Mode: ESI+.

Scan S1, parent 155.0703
'81.0701': 26 <C6H9+ loss of C2H2O3>
'85.0650': 19 <C5H9O+ loss of C3H2O2>
'95.0492': 22 <C6H7O+ loss of C2H4O2>
'109.0649': 32 <C7H9O+ loss of CH2O2>
'127.0755': 100 <C7H11O2+ loss of CO>
'155.0706': 6 <C8H11O3+ (precursor)>
Assignment: Composition C8H11O3+; not identified further. Estimated probability 1.00. tR 2.7 min.

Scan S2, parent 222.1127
'147.0679': 13 <C9H9NO+•>
'161.0838': 7
'176.1071': 71 <C11H14NO+ loss of CH2O2>
'204.1022': 100 <C12H14NO2+ loss of H2O>
'222.1127': 94 <C12H16NO3+ (precursor)>
Assignment: Ion C12H16NO3+, likely [M+H]+ of C12H15NO3; structure open. Estimated probability 0.92. tR 2.7 min.

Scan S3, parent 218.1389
'83.0494': 14 <C5H7O+>
'85.0285': 23 <C4H5O2+>
'95.0491': 22 <C6H7O+>
'97.0655': 16 <C6H9O+>
'98.0608': 16
'99.0443': 50 <C5H7O2+>
'111.0441': 15 <C6H7O2+>
'112.0758': 15
'114.0914': 18
'123.0808': 28 <C8H11O+ loss of C2H9NO3>
'126.0554': 43
'127.0752': 17 <C7H11O2+ loss of C3H9NO2>
'137.0596': 32 <C8H9O2+ loss of C2H11NO2>
'137.0963': 33 <C9H13O+ loss of CH7NO3>
'138.0551': 25
'141.0549': 31 <C7H9O3+ loss of C3H11NO>
'144.0651': 18
'151.0754': 40 <C9H11O2+ loss of CH9NO2>
'155.0707': 79 <C8H11O3+ loss of C2H9NO>
'155.1068': 30 <C9H15O2+ loss of CH5NO2>
'158.0813': 19 <C7H12NO3+ loss of C3H8O>
'158.1178': 20 <C8H16NO2+ loss of C2H4O2>
'165.0910': 55 <C10H13O2+ loss of 2 H2O + NH3>
'168.0657': 17
'172.0866': 97
'176.9718': 28
'182.0805': 17
'183.0655': 44
'183.1019': 100 <C10H15O3+ loss of H2O + NH3>
'190.0490': 34
'194.9401': 28
'200.0824': 19
'200.1077': 21
'201.0758': 59
'201.1122': 32 <C10H17O4+ loss of NH3>
'212.9835': 14
Assignment: Composition C10H20NO4+; not identified further. Estimated probability 0.97. tR 2.7 min.

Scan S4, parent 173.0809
'81.0701': 10 <C6H9+ loss of C2H4O4>
'85.0650': 10 <C5H9O+ loss of C3H4O3>
'95.0492': 8 <C6H7O+ loss of C2H6O3>
'109.0649': 14 <C7H9O+ loss of CH2O2 + H2O>
'127.0754': 100 <C7H11O2+ loss of CH2O2>
'155.0703': 11 <C8H11O3+ loss of H2O>
Assignment: Ion C8H13O4+, likely [M+H]+ of C8H12O4; structure open. Estimated probability 0.85. tR 2.7 min.

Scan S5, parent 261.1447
'84.0446': 30 <C4H6NO+>
'86.0966': 100 <C5H12N+>
'130.0500': 16 <C5H8NO3+>
'132.1020': 69 <C6H14NO2+>
'170.1177': 5 <C9H16NO2+ loss of C2H5NO3>
'198.1126': 21 <C10H16NO3+ loss of CH5NO2>
'244.1182': 16 <C11H18NO5+ loss of NH3>
'261.1449': 20 <C11H21N2O5+ (precursor)>
Assignment: [M+H]+ of gamma-Glutamylleucine (C11H20N2O5); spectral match. CC(C)CC(N=C(O)CCC(N)C(=O)O)C(=O)O A positional isomer or stereoisomer could give the same spectrum. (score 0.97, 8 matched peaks). tR 2.7 min.

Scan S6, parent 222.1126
'85.0649': 4 <C5H9O+>
'91.0542': 6 <C7H7+>
'113.0596': 6 <C6H9O2+>
'147.0679': 8 <C9H9NO+•>
'148.0754': 4 <C9H10NO+ loss of C3H6O2>
'155.0704': 8 <C8H11O3+ loss of C4H5N>
'161.0831': 4
'169.0494': 4
'176.1072': 40 <C11H14NO+ loss of CH2O2>
'178.1228': 3 <C11H16NO+ loss of CO2>
'187.0970': 6
'190.0863': 4 <C11H12NO2+ loss of CH4O>
'194.1176': 4 <C11H16NO2+ loss of CO>
'204.0653': 3
'204.1020': 57 <C12H14NO2+ loss of H2O>
'204.1386': 5
'222.1126': 100 <C12H16NO3+ (precursor)>
Assignment: Composition C12H16NO3+; not identified further. Estimated probability 1.00. tR 2.8 min.

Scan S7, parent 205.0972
'113.0599': 6
'118.0650': 9 <C8H8N+ loss of C3H5NO2>
'132.0809': 4 <C9H10N+ loss of C2H3NO2>
'144.0808': 12 <C10H10N+ loss of CH3NO2>
'146.0601': 71 <C9H8NO+ loss of C2H5NO>
'159.0917': 7 <C10H11N2+ loss of CH2O2>
'170.0600': 4 <C11H8NO+ loss of H2O + NH3>
'188.0706': 100 <C11H10NO2+ loss of NH3>
'205.0973': 16 <C11H13N2O2+ (precursor)>
Assignment: Tryptophan, C11H12N2O2, [M+H]+, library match (level 2). SMILES NC(Cc1c[nH]c2ccccc12)C(=O)O The spectrum does not separate it from O=C(O)CNCc1c[nH]c2ccccc12. Class: Organoheterocyclic compounds / Indoles and derivatives. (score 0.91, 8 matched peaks). tR 2.8 min.

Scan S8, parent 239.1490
'89.0598': 100 <C4H9O2+>
'133.0860': 42 <C6H13O3+>
'177.1125': 4 <C8H17O4+ loss of C2H6O2>
'221.1286': 4
Assignment: Composition C10H23O6+; not identified further. Estimated probability 1.00. tR 2.8 min.

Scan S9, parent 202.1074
'79.0546': 5 <C6H7+>
'82.0654': 9
'83.0494': 27 <C5H7O+>
'84.0446': 13
'85.0287': 15 <C4H5O2+>
'85.0649': 5 <C5H9O+>
'86.0602': 12
'93.0701': 7 <C7H9+>
'97.0651': 10 <C6H9O+>
'98.0602': 7
'100.0758': 15
'107.0492': 15 <C7H7O+ loss of C2H9NO3>
'110.0602': 25
'111.0443': 24 <C6H7O2+ loss of C3H9NO2>
'111.0806': 6 <C7H11O+ loss of C2H5NO3>
'114.0917': 5
'121.0649': 41 <C8H9O+ loss of CH7NO3>
'124.0760': 8
'125.0598': 89 <C7H9O2+ loss of C2H7NO2>
'126.0552': 10
'128.0708': 40
'139.0755': 27 <C8H11O2+ loss of CH5NO2>
'142.0864': 31
'149.0600': 69 <C9H9O2+ loss of 2 H2O + NH3>
'152.0707': 22 <C8H10NO2+ loss of CH6O2>
'156.1022': 24 <C8H14NO2+ loss of CH2O2>
'167.0705': 50 <C9H11O3+ loss of H2O + NH3>
'167.1071': 6
'170.0811': 25 <C8H12NO3+ loss of CH4O>
'170.1179': 5
'184.0971': 25 <C9H14NO3+ loss of H2O>
'184.1337': 5
'185.0812': 100 <C9H13O4+ loss of NH3>
'202.1071': 37 <C9H16NO4+ (precursor)>
Assignment: Composition C9H16NO4+; not identified further. Estimated probability 1.00. tR 2.8 min.

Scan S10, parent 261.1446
'84.0446': 33 <C4H6NO+>
'86.0966': 100 <C5H12N+>
'121.1013': 4
'130.0500': 12 <C5H8NO3+>
'132.1020': 69 <C6H14NO2+>
'170.1174': 4 <C9H16NO2+ loss of C2H5NO3>
'194.9408': 5
'198.1127': 19 <C10H16NO3+ loss of CH5NO2>
'215.1184': 19
'217.0974': 18
'217.1339': 6
'229.0972': 4
'243.1133': 25
'244.1182': 15 <C11H18NO5+ loss of NH3>
Assignment: Ion C11H21N2O5+, likely [M+H]+ of C11H20N2O5; structure open. Class: Carboxylic acids and derivatives. Estimated probability 0.97. tR 2.8 min.
Structure candidates for C11H20N2O5 [M+H]+, most likely first: gamma-Glutamylleucine, CC(C)CC(NC(=O)CCC(N)C(=O)O)C(=O)O: 30% | gamma-Glu-Ile, CCC(C)C(NC(=O)CCC(N)C(=O)O)C(=O)O: 11% | not listed: 59%

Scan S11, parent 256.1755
'89.0598': 100 <C4H9O2+>
'133.0860': 70 <C6H13O3+>
'151.0966': 7 <C6H15O4+>
'177.1122': 8 <C8H17O4+ loss of C2H9NO2>
'195.1225': 5 <C8H19O5+ loss of C2H7NO>
'239.1491': 82 <C10H23O6+ loss of NH3>
Assignment: Best structure, with high confidence: pentaethylene glycol, OCCOCCOCCOCCOCCO (C10H22O6, [M+NH4]+). Class: Organooxygen compounds. Estimated probability 0.91. tR 2.8 min.
Structure candidates for C10H22O6 [M+NH4]+, most likely first: pentaethylene glycol, OCCOCCOCCOCCOCCO: 91% | not listed: 9%

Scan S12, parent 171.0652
'79.0544': 5 <C6H7+ loss of C2H4O4>
'83.0494': 6 <C5H7O+ loss of C3H4O3>
'97.0649': 100 <C6H9O+ loss of C2H2O3>
'111.0442': 67 <C6H7O2+ loss of C2H4O2>
'125.0598': 95 <C7H9O2+ loss of CH2O2>
'126.0916': 4
'143.0703': 8 <C7H11O3+ loss of CO>
'153.0549': 19 <C8H9O3+ loss of H2O>
'153.0742': 5
Assignment: Composition C8H11O4+; not identified further. Estimated probability 1.00. tR 2.8 min.

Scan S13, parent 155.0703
'81.0701': 27 <C6H9+ loss of C2H2O3>
'85.0650': 21 <C5H9O+ loss of C3H2O2>
'95.0492': 28 <C6H7O+ loss of C2H4O2>
'109.0649': 31 <C7H9O+ loss of CH2O2>
'127.0754': 100 <C7H11O2+ loss of CO>
'155.0709': 6 <C8H11O3+ (precursor)>
Assignment: Level 3: related to the [M+H]+ ion of 4-hydroxyphenylacetic acid, O=C(O)Cc1ccc(O)cc1, with +H2 (+2.0157 Da). So [M+H]+ of C8H10O3. Probably two more hydrogens (a reduced form); the site is not known. The scaffold is a hypothesis. tR 2.9 min.

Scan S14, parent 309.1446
'81.0700': 14 <C6H9+>
'93.0700': 4 <C7H9+>
'95.0854': 4 <C7H11+>
'101.0419': 5
'105.0700': 5 <C8H9+>
'107.0856': 5 <C8H11+>
'119.0855': 7 <C9H11+>
'121.1013': 4
'123.1168': 10 <C9H15+>
'124.0758': 5 <C7H10NO+>
'129.0729': 3
'133.1014': 6 <C10H13+>
'175.1483': 7 <C13H19+>
'177.1028': 3 <C10H13N2O+>
'202.0866': 3 <C12H12NO2+>
'205.0972': 8 <C11H13N2O2+>
'209.1354': 6
'223.1078': 9 <C11H15N2O3+ loss of C4H6O2>
'224.1157': 7 <C11H16N2O3+•>
'245.1281': 6 <C14H17N2O2+ loss of CH2O2 + H2O>
'246.1121': 4 <C14H16NO3+ loss of CH5NO2>
'247.1089': 3 <C13H15N2O3+ loss of C2H6O2>
'247.1440': 8 <C14H19N2O2+ loss of CH2O3>
'249.1223': 5
'263.1038': 7 <C13H15N2O4+ loss of C2H6O>
'263.1392': 7 <C14H19N2O3+ loss of CH2O2>
'265.1207': 3
'273.0886': 3
'273.1228': 8 <C15H17N2O3+ loss of 2 H2O>
'274.1074': 4 <C15H16NO4+ loss of H2O + NH3>
'277.1180': 6 <C14H17N2O4+ loss of CH4O>
'291.0998': 23
'291.1345': 35 <C15H19N2O4+ loss of H2O>
'291.1674': 4
'292.1193': 8
'309.1463': 100 <C15H21N2O5+ (precursor)>
Assignment: Composition C15H21N2O5+; not identified further. Estimated probability 0.99. tR 2.9 min.

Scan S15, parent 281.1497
'88.0756': 2 <C4H10NO+>
'93.0701': 1 <C7H9+>
'96.0808': 2 <C6H10N+>
'99.0442': 2 <C5H7O2+>
'109.0646': 1 <C7H9O+>
'110.0600': 1 <C6H8NO+>
'121.1009': 1
'124.0758': 7 <C7H10NO+>
'140.0707': 2 <C7H10NO2+>
'147.0916': 13 <C9H11N2+>
'156.0771': 1
'164.0706': 1 <C9H10NO2+>
'175.0750': 1 <C11H11O2+>
'176.1071': 2 <C11H14NO+>
'189.1027': 1 <C11H13N2O+ loss of C3H8O3>
'190.0864': 1 <C11H12NO2+ loss of C3H9NO2>
'194.1175': 1 <C11H16NO2+ loss of C3H5NO2>
'206.1174': 1 <C12H16NO2+ loss of C2H5NO2>
'218.0820': 1 <C12H12NO3+ loss of C2H9NO>
'220.0948': 1
'220.1330': 1 <C13H18NO2+ loss of CH3NO2>
'221.0919': 1 <C11H13N2O3+ loss of C3H8O>
'222.1127': 1 <C12H16NO3+ loss of C2H5NO>
'224.1274': 2 <C12H18NO3+ loss of C2H3NO>
'235.1084': 2 <C12H15N2O3+ loss of C2H6O>
'235.1439': 2 <C13H19N2O2+ loss of CH2O2>
'236.0914': 2 <C12H14NO4+ loss of C2H7N>
'236.1289': 1 <C13H18NO3+ loss of CH3NO>
'245.1290': 3 <C14H17N2O2+ loss of 2 H2O>
'249.0892': 1
'249.1238': 1 <C13H17N2O3+ loss of CH4O>
'263.1052': 5
'263.1395': 15 <C14H19N2O3+ loss of H2O>
'264.0851': 1
'264.1257': 2
'281.1501': 100 <C14H21N2O4+ (precursor)>
Assignment: Tentative composition C14H21N2O4+. Estimated probability 0.79. tR 2.9 min.

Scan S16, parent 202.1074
'79.0545': 6 <C6H7+>
'83.0493': 4 <C5H7O+>
'85.0286': 14 <C4H5O2+>
'93.0701': 6 <C7H9+>
'97.0649': 7 <C6H9O+>
'107.0493': 13 <C7H7O+ loss of C2H9NO3>
'121.0649': 57 <C8H9O+ loss of CH7NO3>
'125.0599': 20 <C7H9O2+ loss of C2H7NO2>
'139.0755': 16 <C8H11O2+ loss of CH5NO2>
'149.0598': 98 <C9H9O2+ loss of 2 H2O + NH3>
'156.1021': 5 <C8H14NO2+ loss of CH2O2>
'167.0704': 30 <C9H11O3+ loss of H2O + NH3>
'185.0809': 100 <C9H13O4+ loss of NH3>
'202.1073': 31 <C9H16NO4+ (precursor)>
Assignment: Composition C9H16NO4+; not identified further. Estimated probability 1.00. tR 2.9 min.

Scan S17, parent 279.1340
'145.1005': 1 <C11H13+>
'149.0232': 3 <C8H5O3+>
'150.1276': 1 <C10H16N+>
'190.1225': 1 <C12H16NO+ loss of C2H3NO3>
'191.0815': 1 <C10H11N2O2+ loss of C4H8O2>
'217.0999': 3
'217.1339': 10 <C13H17N2O+ loss of CH2O3>
'218.1178': 1 <C13H16NO2+ loss of CH3NO2>
'219.1134': 2 <C12H15N2O2+ loss of C2H4O2>
'229.0977': 1 <C13H13N2O2+ loss of CH6O2>
'233.1281': 3 <C13H17N2O2+ loss of CH2O2>
'234.1126': 1 <C13H16NO3+ loss of CH3NO>
'235.1430': 2
'243.1123': 1 <C14H15N2O2+ loss of 2 H2O>
'244.0957': 1
'247.1080': 4 <C13H15N2O3+ loss of CH4O>
'261.0874': 4
'261.1234': 24 <C14H17N2O3+ loss of H2O>
'262.1075': 2 <C14H16NO4+ loss of NH3>
'279.1343': 100 <C14H19N2O4+ (precursor)>
Assignment: Composition C14H19N2O4+; not identified further. Estimated probability 0.95. tR 2.9 min.

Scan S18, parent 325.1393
'83.0491': 3 <C5H7O+>
'97.0648': 3 <C6H9O+>
'99.0440': 4 <C5H7O2+>
'122.0604': 4 <C7H8NO+>
'124.0763': 5 <C7H10NO+>
'138.0911': 3 <C8H12NO+>
'139.0758': 4 <C8H11O2+>
'140.0709': 3 <C7H10NO2+>
'142.0501': 3 <C6H8NO3+>
'145.0650': 4 <C10H9O+>
'147.0802': 3 <C10H11O+>
'173.0964': 3 <C12H13O+>
'175.1119': 3 <C12H15O+>
'216.1026': 4 <C13H14NO2+>
'220.0974': 3 <C12H14NO3+>
'234.1136': 5 <C13H16NO3+ loss of C2H5NO3>
'237.0874': 3 <C11H13N2O4+ loss of C4H8O2>
'244.0967': 4 <C14H14NO3+ loss of CH7NO3>
'247.1091': 4
'248.0916': 4 <C13H14NO4+ loss of C2H7NO2>
'261.1243': 9 <C14H17N2O3+ loss of CH2O2 + H2O>
'262.1077': 9 <C14H16NO4+ loss of CH5NO2>
'263.1404': 4
'265.1194': 4 <C13H17N2O4+ loss of C2H4O2>
'279.1334': 11 <C14H19N2O4+ loss of CH2O2>
'280.1185': 6 <C14H18NO5+ loss of CH3NO>
'281.1497': 3 <C14H21N2O4+ loss of CO2>
'289.1173': 16
'290.1020': 7 <C15H16NO5+ loss of H2O + NH3>
'293.1140': 9 <C14H17N2O5+ loss of CH4O>
'307.0910': 8
'307.1292': 43 <C15H19N2O5+ loss of H2O>
'307.1681': 6
'308.0791': 3
'308.1163': 12
'325.1399': 100 <C15H21N2O6+ (precursor)>
Assignment: Composition C15H21N2O6+; not identified further. Estimated probability 0.99. tR 2.9 min.

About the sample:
Mass spectrometer: Q Exactive
Preparation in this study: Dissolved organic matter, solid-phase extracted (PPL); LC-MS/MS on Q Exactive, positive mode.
Method: Q Exactive, positive mode, MS2
Material: dissolved organic matter
Dataset: DOM Interlab-LCMS Lab1
